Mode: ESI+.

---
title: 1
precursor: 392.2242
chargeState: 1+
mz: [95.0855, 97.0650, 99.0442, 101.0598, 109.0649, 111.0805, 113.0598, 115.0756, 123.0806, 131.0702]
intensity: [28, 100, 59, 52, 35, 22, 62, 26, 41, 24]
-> Ion C18H34NO8+, likely [M+NH4]+ of C18H30O8; structure open. RT 345 s.
Peak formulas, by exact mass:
- m/z 95.0855 C7H11+
- m/z 97.0650 C6H9O+
- m/z 99.0442 C5H7O2+
- m/z 101.0598 C5H9O2+
- m/z 109.0649 C7H9O+
- m/z 111.0805 C7H11O+
- m/z 113.0598 C6H9O2+
- m/z 115.0756 C6H11O2+
- m/z 123.0806 C8H11O+
- m/z 131.0702 C6H11O3+
Ranked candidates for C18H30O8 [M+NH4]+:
- CC(OCC1CO1)C(OCC1CO1)C(OCC1CO1)C(C)OCC1CO1 7%
- C(OCC(COCC1CO1)C(COCC1CO1)COCC1CO1)C1CO1 4%
- none of these 89%

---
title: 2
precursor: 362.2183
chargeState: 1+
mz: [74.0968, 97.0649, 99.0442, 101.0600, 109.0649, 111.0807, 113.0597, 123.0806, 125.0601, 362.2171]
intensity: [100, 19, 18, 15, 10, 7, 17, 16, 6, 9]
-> The ion is C17H32NO7+. RT 353 s.
Peak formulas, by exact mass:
- m/z 97.0649 C6H9O+
- m/z 99.0442 C5H7O2+
- m/z 101.0600 C5H9O2+
- m/z 109.0649 C7H9O+
- m/z 111.0807 C7H11O+
- m/z 113.0597 C6H9O2+
- m/z 123.0806 C8H11O+
- m/z 125.0601 C7H9O2+
- m/z 362.2171 C17H32NO7+ (precursor)

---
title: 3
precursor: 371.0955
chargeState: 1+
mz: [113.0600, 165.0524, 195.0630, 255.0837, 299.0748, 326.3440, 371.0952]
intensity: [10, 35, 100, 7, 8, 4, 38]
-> Ion C14H20NaO10+, likely [M+Na]+ of C14H20O10; structure open. Likely class: Carboxylic acids and derivatives. RT 361 s.
Peak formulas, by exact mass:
- m/z 113.0600 C6H9O2+
- m/z 165.0524 C7H10NaO3+
- m/z 195.0630 C8H12NaO4+
- m/z 255.0837 C10H16NaO6+
- m/z 371.0952 C14H20NaO10+ (precursor)

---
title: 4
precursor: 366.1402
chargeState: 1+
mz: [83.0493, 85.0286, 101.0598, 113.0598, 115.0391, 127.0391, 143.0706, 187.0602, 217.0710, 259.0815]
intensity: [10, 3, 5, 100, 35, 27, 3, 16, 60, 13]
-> Ion C14H24NO10+, likely [M+NH4]+ of C14H20O10; structure open. Likely class: Carboxylic acids and derivatives. RT 362 s.
Peak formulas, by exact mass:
- m/z 83.0493 C5H7O+
- m/z 101.0598 C5H9O2+
- m/z 113.0598 C6H9O2+
- m/z 115.0391 C5H7O3+
- m/z 127.0391 C6H7O3+
- m/z 187.0602 C8H11O5+
- m/z 217.0710 C9H13O6+
- m/z 259.0815 C11H15O7+

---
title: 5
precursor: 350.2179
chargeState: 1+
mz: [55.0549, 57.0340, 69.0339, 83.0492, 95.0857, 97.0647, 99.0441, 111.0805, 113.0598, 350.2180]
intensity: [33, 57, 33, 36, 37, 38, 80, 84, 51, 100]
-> Ion C16H32NO7+, likely [M+NH4]+ of C16H28O7; structure open. RT 362 s.
Peak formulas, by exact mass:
- m/z 55.0549 C4H7+
- m/z 57.0340 C3H5O+
- m/z 69.0339 C4H5O+
- m/z 83.0492 C5H7O+
- m/z 95.0857 C7H11+
- m/z 97.0647 C6H9O+
- m/z 99.0441 C5H7O2+
- m/z 111.0805 C7H11O+
- m/z 113.0598 C6H9O2+
- m/z 350.2180 C16H32NO7+ (precursor)

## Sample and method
Mass spectrometer: Q Exactive
Study design: Student samples of strain AH48 were grown under different culturing conditions in a Tiny Earth class project and run on a Q Exactive.
Run type: blank
Project: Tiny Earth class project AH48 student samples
Keywords: Tiny Earth, AH 48, student experiment
Accession: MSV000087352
